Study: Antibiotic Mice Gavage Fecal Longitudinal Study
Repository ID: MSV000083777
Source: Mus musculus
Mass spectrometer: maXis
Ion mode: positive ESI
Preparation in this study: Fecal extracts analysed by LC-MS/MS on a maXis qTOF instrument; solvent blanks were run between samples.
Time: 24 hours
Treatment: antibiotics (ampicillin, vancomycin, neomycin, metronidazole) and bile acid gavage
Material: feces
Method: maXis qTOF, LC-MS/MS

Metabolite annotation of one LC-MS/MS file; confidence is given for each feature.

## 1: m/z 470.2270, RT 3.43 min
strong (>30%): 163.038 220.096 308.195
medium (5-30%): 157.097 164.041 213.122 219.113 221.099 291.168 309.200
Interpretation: [M+H]+ of C25H31N3O6. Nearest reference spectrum Di-caffeoyl-spermidine, C(=CC(=O)NCCCCNCCCNC(=O)C=Cc1ccc(O)c(O)c1)c1ccc(O)c(O)c1; the fit is partial, so an isomer is as likely.
Assigned peaks: 163.038 C9H7O3+; 220.096 C12H14NO3+; 308.195 C16H26N3O3+

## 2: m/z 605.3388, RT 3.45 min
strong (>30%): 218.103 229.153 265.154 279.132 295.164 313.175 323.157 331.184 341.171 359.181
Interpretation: C27H49N4O11+; most likely C27H48N4O11 as [M+H]+. No structure assigned. Likely class: Carboxylic acids and derivatives.
Assigned peaks: 218.103 C9H16NO5+; 229.153 C11H21N2O3+; 265.154 C14H21N2O3+; 279.132 C14H19N2O4+; 295.164 C15H23N2O4+; 313.175 C15H25N2O5+; 331.184 C15H27N2O6+; 341.171 C16H25N2O6+; 359.181 C16H27N2O7+

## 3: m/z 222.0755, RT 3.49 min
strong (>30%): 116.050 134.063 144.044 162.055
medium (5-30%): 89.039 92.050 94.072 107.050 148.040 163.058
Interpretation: C11H12NO4+; most likely C11H11NO4 as [M+H]+. No structure assigned. Likely class: Indoles and derivatives.
Possible structures for C11H11NO4 [M+H]+ (probability): 3,5-dihydroxy-3-(2-oxopropyl)-1H-indol-2-one, CC(=O)CC1(O)C(=O)Nc2ccc(O)cc21 (0.22); Methyl 5-hydroxyoxindole-3-acetate, COC(=O)CC1C(=O)Nc2ccc(O)cc21 (0.16); (7-hydroxy-2-oxo-3,4-dihydro-1H-quinolin-3-yl) acetate, CC(=O)OC1Cc2ccc(O)cc2NC1=O (0.03); none of these (0.59)
Assigned peaks: 89.039 C7H5+; 92.050 C6H6N+; 116.050 C8H6N+; 144.044 C9H6NO+ loss of C2H6O3; 148.040 C8H6NO2+ loss of C3H6O2; 162.055 C9H8NO2+ loss of C2H4O2

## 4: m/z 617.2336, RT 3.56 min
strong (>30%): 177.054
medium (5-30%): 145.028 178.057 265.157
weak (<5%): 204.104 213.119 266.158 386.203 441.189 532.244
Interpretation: C30H37N2O12+; most likely C30H36N2O12 as [M+H]+. No structure assigned.
Possible structures for C30H36N2O12 [M+H]+ (probability): COc1cc(C=CC(=O)NCCCCNC(=O)C=Cc2ccc(OC3OC(C(=O)O)C(O)C(O)C3O)c(OC)c2)ccc1O (in silico) (0.20); none of these (0.80)
Assigned peaks: 145.028 C9H5O2+; 177.054 C10H9O3+; 265.157 C19H21O+

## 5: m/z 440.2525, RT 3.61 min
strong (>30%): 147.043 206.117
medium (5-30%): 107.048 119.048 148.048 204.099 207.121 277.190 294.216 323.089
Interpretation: C25H34N3O4+; most likely C25H33N3O4 as [M+H]+. No structure assigned. Likely class: Cinnamic acids and derivatives.
Possible structures for C25H33N3O4 [M+H]+ (probability): NCCCCN(CCCNC(=O)CCc1ccc(O)cc1)C(=O)C=Cc1ccc(O)cc1 (in silico) (0.13); O=C(C=Cc1ccc(O)cc1)NCCCCNCCCNC(=O)CCc1ccc(O)cc1 (in silico) (0.09); none of these (0.78)
Assigned peaks: 107.048 C7H7O+; 119.048 C8H7O+; 147.043 C9H7O2+; 206.117 C12H16NO2+; 277.190 C16H25N2O2+; 294.216 C16H28N3O2+

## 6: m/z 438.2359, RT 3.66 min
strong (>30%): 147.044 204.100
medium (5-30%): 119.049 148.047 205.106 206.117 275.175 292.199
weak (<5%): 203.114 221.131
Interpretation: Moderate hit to Dicoumaroyl Spermidine, O=C(C=Cc1ccc(O)cc1)NCCCNCCCCNC(=O)C=Cc1ccc(O)cc1; C25H31N3O4 as [M+H]+. The formula is firmer than the structure. (Benzenoids / Benzene and substituted derivatives).
Assigned peaks: 119.049 C8H7O+; 147.044 C9H7O2+; 204.100 C12H14NO2+; 275.175 C16H23N2O2+

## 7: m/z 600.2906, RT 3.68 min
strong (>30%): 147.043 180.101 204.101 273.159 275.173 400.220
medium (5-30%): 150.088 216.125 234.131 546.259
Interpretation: C31H42N3O9+; most likely C31H41N3O9 as [M+H]+. No structure assigned.
Possible structures for C31H41N3O9 [M+H]+ (probability): O=C(C=Cc1ccc(O)cc1)NCCCN(CCCCNCC(=O)C(O)C(O)C(O)CO)C(=O)C=Cc1ccc(O)cc1 (in silico) (0.14); none of these (0.86)
Assigned peaks: 147.043 C9H7O2+; 180.101 C10H14NO2+; 204.101 C12H14NO2+; 216.125 C13H16N2O+•; 273.159 C16H21N2O2+; 275.173 C16H23N2O2+; 546.259 C31H36N3O6+ loss of 3 H2O

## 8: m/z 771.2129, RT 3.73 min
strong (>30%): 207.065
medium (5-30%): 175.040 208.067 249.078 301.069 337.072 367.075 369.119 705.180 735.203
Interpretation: The ion is C37H39O18+.
Assigned peaks: 207.065 C11H11O4+; 301.069 C16H13O6+; 337.072 C19H13O6+; 369.119 C17H21O9+; 705.180 C36H33O15+ loss of CH6O3

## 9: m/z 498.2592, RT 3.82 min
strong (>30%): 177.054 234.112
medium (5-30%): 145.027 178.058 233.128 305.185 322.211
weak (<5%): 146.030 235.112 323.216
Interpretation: [M+H]+, C27H35N3O6, COc1cc(C=CC(=O)NCCCCNCCCNC(=O)C=Cc2ccc(O)c(OC)c2)ccc1O, Di-feruloyl-spermidine [level 2].
Assigned peaks: 177.054 C10H9O3+ feruloyl acylium; 234.112 C13H16NO3+; 235.112 C17H15O+; 305.185 C17H25N2O3+; 322.211 C17H28N3O3+

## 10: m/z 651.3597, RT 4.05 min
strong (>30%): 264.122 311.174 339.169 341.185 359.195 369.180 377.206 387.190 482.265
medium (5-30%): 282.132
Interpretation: C32H51N4O10+; most likely C32H50N4O10 as [M+H]+. No structure assigned.
Possible structures for C32H50N4O10 [M+H]+ (probability): CC(C)CC(NC(=O)C(Cc1ccccc1)NCC(=O)C(O)C(O)C(O)CO)C(=O)NC(CC(C)C)C(=O)N1CCCC1C(=O)O (in silico) (0.18); none of these (0.82)
Assigned peaks: 264.122 C14H18NO4+; 282.132 C14H20NO5+; 311.174 C19H23N2O2+; 339.169 C20H23N2O3+; 341.185 C20H25N2O3+; 359.195 C20H27N2O4+; 369.180 C21H25N2O4+; 377.206 C20H29N2O5+; 387.190 C21H27N2O5+; 482.265 C29H38O6+•

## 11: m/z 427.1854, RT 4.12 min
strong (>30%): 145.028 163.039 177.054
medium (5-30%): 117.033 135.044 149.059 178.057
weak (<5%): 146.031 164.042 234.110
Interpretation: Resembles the [M+H]+ spectrum of Feruloylputrescine (COc1cc(C=CC(=O)NCCCCN)ccc1O, m/z 265.1547); the precursor differs by +C9H6O3. Likely C23H26N2O6, observed as [M+H]+. Likely change: a caffeoyl group added. The scaffold is a hypothesis.
Assigned peaks: 117.033 C8H5O+; 135.044 C8H7O2+; 145.028 C9H5O2+; 149.059 C9H9O2+; 177.054 C10H9O3+

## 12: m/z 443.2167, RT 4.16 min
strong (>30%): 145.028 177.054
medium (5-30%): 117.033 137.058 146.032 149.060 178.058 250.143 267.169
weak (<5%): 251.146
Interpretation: The ion is C24H31N2O6+. Likely class: Cinnamic acids and derivatives.
Assigned peaks: 117.033 C8H5O+; 145.028 C9H5O2+; 149.060 C9H9O2+; 177.054 C10H9O3+; 250.143 C14H20NO3+; 267.169 C14H23N2O3+

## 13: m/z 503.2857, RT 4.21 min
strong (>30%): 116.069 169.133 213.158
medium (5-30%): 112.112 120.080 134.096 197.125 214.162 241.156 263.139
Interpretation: The ion is C26H39N4O6+.
Assigned peaks: 112.112 C7H14N+; 116.069 C5H10NO2+; 120.080 C8H10N+; 134.096 C9H12N+; 169.133 C9H17N2O+; 197.125 C5H17N4O4+; 213.158 C11H21N2O2+; 241.156 C15H19N3+•; 263.139 C14H19N2O3+

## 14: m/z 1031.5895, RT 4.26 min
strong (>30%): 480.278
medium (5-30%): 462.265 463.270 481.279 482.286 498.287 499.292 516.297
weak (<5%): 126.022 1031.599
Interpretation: The ion is C52H91N2O14S2+. Likely class: Steroids and steroid derivatives.
Possible structures for C26H45NO7S [2M+H]+ (probability): taurohyocholic acid, CC(CCC(=O)NCCS(=O)(=O)O)C1CCC2C3C(O)C(O)C4CC(O)CCC4(C)C3CCC12C (0.30); none of these (0.70)

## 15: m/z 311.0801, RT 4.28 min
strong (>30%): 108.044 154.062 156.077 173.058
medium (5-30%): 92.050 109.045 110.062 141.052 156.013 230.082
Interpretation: Formula C12H14N4O4S, ion [M+H]+. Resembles Sulfadimethoxine (COc1cc(NS(=O)(=O)c2ccc(N)cc2)nc(OC)n1) but not peak for peak; possibly an isomer. The isomer Sulfadoxine (COc1ncnc(NS(=O)(=O)c2ccc(N)cc2)c1OC) fits about as well. (Benzenoids / Benzene and substituted derivatives).
Assigned peaks: 92.050 C6H6N+; 108.044 C6H6NO+; 156.077 C6H10N3O2+; 173.058 C9H7N3O+•

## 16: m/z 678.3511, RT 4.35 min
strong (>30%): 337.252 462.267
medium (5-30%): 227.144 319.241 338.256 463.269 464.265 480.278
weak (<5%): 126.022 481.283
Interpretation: C32H56NO12S+; most likely C32H55NO12S as [M+H]+. No structure assigned. Likely class: Steroids and steroid derivatives.
Possible structures for C32H55NO12S [M+H]+ (probability): CC(CCC(=O)NCCS(=O)(=O)O)C1CCC2C3C(O)CC4CC(OC5OC(CO)C(O)C(O)C5O)CCC4(C)C3CC(O)C12C (0.43); none of these (0.57)
Assigned peaks: 126.022 C2H8NO3S+; 227.144 C16H19O+; 319.241 C24H31+; 337.252 C24H33O+; 462.267 C22H40NO9+

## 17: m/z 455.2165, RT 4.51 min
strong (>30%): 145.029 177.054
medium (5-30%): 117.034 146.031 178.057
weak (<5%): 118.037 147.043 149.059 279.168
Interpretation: C25H31N2O6+; most likely C25H30N2O6 as [M+H]+. No structure assigned. Likely class: Cinnamic acids and derivatives.
Possible structures for C25H30N2O6 [M+H]+ (probability): COc1cc(C=CC(=O)NCCCCCNC(=O)C=Cc2ccc(O)c(OC)c2)ccc1O (in silico) (0.21); none of these (0.79)
Assigned peaks: 145.029 C9H5O2+; 149.059 C9H9O2+; 177.054 C10H9O3+; 279.168 C15H23N2O3+

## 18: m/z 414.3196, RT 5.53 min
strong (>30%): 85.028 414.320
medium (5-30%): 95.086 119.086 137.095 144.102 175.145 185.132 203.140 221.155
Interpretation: Lipid: CAR 16:1;O (C23H43NO5, [M+H]+).
Assigned peaks: 85.028 C4H5O2+; 95.086 C7H11+; 119.086 C9H11+; 137.095 C9H13O+; 144.102 C7H14NO2+; 185.132 C14H17+; 221.155 C14H21O2+; 414.320 precursor

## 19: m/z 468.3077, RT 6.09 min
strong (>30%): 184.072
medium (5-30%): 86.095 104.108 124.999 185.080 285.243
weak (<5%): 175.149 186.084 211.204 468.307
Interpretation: Lipid: LPC 14:0 (C22H46NO7P, [M+H]+).
Assigned peaks: 86.095 C5H12N+; 104.108 C5H14NO+; 124.999 C2H6O4P+; 184.072 C5H15NO4P+; 185.080 C9H13O4+; 285.243 C17H33O3+; 468.307 precursor

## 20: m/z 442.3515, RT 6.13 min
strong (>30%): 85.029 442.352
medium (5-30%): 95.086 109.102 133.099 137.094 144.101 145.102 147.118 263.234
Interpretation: acylcarnitine; CAR 18:1;O; C25H47NO5; [M+H]+.
Assigned peaks: 85.029 C4H5O2+; 95.086 C7H11+; 109.102 C8H13+; 144.101 C7H14NO2+; 442.352 precursor

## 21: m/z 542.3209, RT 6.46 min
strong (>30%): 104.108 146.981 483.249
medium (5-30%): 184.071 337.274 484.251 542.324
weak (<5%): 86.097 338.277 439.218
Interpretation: C26H50NNaO7P+; most likely C26H50NO7P as [M+Na]+. No structure assigned. Likely class: Glycerophospholipids.
Assigned peaks: 86.097 C5H12N+; 104.108 C5H14NO+; 146.981 C2H5NaO4P+; 184.071 C9H12O4+•; 337.274 C21H37O3+; 483.249 C23H41NaO7P+ loss of C3H9N; 542.324 precursor

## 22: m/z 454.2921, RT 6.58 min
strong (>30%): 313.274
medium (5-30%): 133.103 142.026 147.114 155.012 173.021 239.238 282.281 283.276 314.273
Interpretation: Fragments are those of a lysophosphatidylethanolamine. Mass fits LPE 16:0, C21H44NO7P, as [M+H]+.
Assigned peaks: 142.026 C2H9NO4P+; 173.021 C3H10O6P+; 313.274 C19H37O3+

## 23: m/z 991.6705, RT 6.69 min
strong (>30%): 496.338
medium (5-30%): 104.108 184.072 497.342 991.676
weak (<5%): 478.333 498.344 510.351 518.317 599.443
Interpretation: The ion is C48H101N2O14P2+. Likely class: Glycerophospholipids.
Assigned peaks: 104.108 C5H14NO+; 184.072 C5H15NO4P+; 991.676 precursor

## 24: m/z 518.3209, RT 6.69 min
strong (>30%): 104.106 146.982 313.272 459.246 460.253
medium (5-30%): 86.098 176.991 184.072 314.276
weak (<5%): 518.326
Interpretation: C24H50NO7P, [M+Na]+: LPC 16:0 or an isomer (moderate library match).
Assigned peaks: 104.106 C5H14NO+; 146.982 C2H5NaO4P+; 313.272 C19H37O3+; 459.246 C21H41NaO7P+ loss of C3H9N; 518.326 precursor

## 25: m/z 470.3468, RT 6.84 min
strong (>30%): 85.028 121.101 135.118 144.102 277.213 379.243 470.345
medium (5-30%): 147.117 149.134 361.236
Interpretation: Fragments are those of a acylcarnitine. Mass fits CAR 19:2;O2, C26H47NO6, as [M+H]+.
Assigned peaks: 85.028 C4H5O2+; 121.101 C9H13+; 144.102 C7H14NO2+; 147.117 C11H15+; 470.345 precursor

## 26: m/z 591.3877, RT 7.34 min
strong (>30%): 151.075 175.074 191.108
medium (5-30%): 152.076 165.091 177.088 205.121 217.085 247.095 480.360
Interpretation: The ion is C34H55O8+. Likely class: Prenol lipids.
Assigned peaks: 151.075 C9H11O2+; 165.091 C10H13O2+; 205.121 C13H17O2+; 217.085 C13H13O3+; 247.095 C14H15O4+

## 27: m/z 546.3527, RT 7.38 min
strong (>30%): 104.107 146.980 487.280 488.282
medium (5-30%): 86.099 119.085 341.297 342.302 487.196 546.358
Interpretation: Level 3: C26H54NO7P | [M+Na]+ | LPC 18:0 or isomer. Compound class: lysophosphatidylcholine.
Assigned peaks: 104.107 C5H14NO+; 146.980 C2H5NaO4P+; 487.280 C23H45NaO7P+ loss of C3H9N

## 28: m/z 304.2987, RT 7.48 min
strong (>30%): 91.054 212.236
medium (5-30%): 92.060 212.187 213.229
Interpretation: [M]+ of C21H38N: Benzododecinium, CCCCCCCCCCCC[N+](C)(C)Cc1ccccc1, or an isomer much like it. Likely class: Benzene and substituted derivatives.
Possible structures for C21H38N [M]+ (probability): Benzododecinium, CCCCCCCCCCCC[N+](C)(C)Cc1ccccc1 (0.96); none of these (0.04)
Assigned peaks: 91.054 C7H7+; 212.236 C14H30N+ loss of C7H8

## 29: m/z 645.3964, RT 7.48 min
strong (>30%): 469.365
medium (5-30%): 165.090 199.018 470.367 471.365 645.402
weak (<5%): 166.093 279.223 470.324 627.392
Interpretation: C35H58NaO9+; most likely C35H58O9 as [M+Na]+. No structure assigned.
Assigned peaks: 165.090 C10H13O2+; 469.365 C29H50NaO3+

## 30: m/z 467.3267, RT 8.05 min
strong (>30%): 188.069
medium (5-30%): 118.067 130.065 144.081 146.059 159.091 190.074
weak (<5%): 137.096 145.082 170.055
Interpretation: Tentative: FA 18:2 amide of tryptophan (C29H42N2O3, [M+H]+). (N-acyl amide).
Assigned peaks: 130.065 C9H8N+; 144.081 C10H10N+; 146.059 C9H8NO+; 159.091 C10H11N2+; 188.069 C11H10NO2+

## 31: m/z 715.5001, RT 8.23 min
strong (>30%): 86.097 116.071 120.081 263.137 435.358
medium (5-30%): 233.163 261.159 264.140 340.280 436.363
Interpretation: C40H67N4O7+; most likely C40H66N4O7 as [M+H]+. No structure assigned. Likely class: Polypeptides.
Assigned peaks: 86.097 C5H12N+; 116.071 C5H10NO2+; 120.081 C8H10N+; 233.163 C14H21N2O+; 261.159 C15H21N2O2+; 263.137 C14H19N2O3+; 435.358 C26H47N2O3+

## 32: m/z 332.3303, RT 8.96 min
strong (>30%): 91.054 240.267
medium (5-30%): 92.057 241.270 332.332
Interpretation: [M]+ of C23H42N: Benzyl-dimethyl-tetradecylammonium, CCCCCCCCCCCCCC[N+](C)(C)Cc1ccccc1, or an isomer much like it. Likely class: Benzene and substituted derivatives.
Possible structures for C23H42N [M]+ (probability): Benzyl-dimethyl-tetradecylammonium, CCCCCCCCCCCCCC[N+](C)(C)Cc1ccccc1 (0.96); none of these (0.04)
Assigned peaks: 91.054 C7H7+; 240.267 C16H34N+ loss of C7H8; 332.332 precursor

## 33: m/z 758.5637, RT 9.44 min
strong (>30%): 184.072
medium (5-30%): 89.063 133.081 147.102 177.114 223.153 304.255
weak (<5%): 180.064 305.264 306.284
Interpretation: [M+H]+ of PC 34:2, C42H80NO8P (rule-based lipid annotation).
Assigned peaks: 147.102 C7H15O3+; 180.064 C9H10NO3+; 184.072 C5H15NO4P+; 223.153 C10H23O5+

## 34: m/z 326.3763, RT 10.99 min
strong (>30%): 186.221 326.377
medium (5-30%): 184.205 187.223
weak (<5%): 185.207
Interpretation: [M]+ of C22H48N: Didecyl-dimethylammonium, CCCCCCCCCC[N+](C)(C)CCCCCCCCCC, or an isomer much like it. Likely class: Organonitrogen compounds.
Possible structures for C22H48N [M]+ (probability): Didecyl-dimethylammonium, CCCCCCCCCC[N+](C)(C)CCCCCCCCCC (0.96); none of these (0.04)
Assigned peaks: 184.205 C12H26N+; 186.221 C12H28N+; 326.377 precursor

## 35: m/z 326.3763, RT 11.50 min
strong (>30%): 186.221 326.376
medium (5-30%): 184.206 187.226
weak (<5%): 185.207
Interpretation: [M]+ of C22H48N: Didecyl-dimethylammonium, CCCCCCCCCC[N+](C)(C)CCCCCCCCCC, or an isomer much like it.
Possible structures for C22H48N [M]+ (probability): Didecyl-dimethylammonium, CCCCCCCCCC[N+](C)(C)CCCCCCCCCC (0.96); none of these (0.04)
Assigned peaks: 184.206 C12H26N+; 186.221 C12H28N+; 326.376 precursor
